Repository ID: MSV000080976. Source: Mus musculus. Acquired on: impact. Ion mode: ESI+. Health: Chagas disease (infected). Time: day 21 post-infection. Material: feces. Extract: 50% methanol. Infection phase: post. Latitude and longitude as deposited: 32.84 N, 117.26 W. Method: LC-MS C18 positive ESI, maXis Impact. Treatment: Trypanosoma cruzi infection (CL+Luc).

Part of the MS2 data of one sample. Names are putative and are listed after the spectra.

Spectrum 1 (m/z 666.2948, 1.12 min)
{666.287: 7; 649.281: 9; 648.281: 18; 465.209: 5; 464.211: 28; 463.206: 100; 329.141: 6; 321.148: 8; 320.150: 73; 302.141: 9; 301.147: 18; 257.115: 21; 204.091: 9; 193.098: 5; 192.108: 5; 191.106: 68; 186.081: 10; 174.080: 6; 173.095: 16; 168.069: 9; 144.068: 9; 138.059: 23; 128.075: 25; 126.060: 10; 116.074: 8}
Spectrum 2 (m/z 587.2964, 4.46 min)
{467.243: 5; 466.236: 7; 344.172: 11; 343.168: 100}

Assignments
1 (666.2948): Ion C30H39F3N7O7+; neutral C30H38F3N7O7, RDBE 14; structure open.
Peak assignments: 666.287 C30H39F3N7O7+ precursor; 648.281 C30H37F3N7O6+ loss of H2O
2 (587.2964): Likely formula C33H38N4O6 ([M+H]+, ion C33H39N4O6+). (p = 0.98).
Peak assignments: 466.236 C26H32N3O5+
Chance of each structure for C33H38N4O6 [M+H]+: C=CC1=C(C)C(Cc2[nH]c(C=C3N=C(CC4NC(=O)C(C)=C4C=C)C(C)=C3CCC(=O)O)c(CCC(=O)O)c2C)NC1=O (in silico) 13%; other 87%
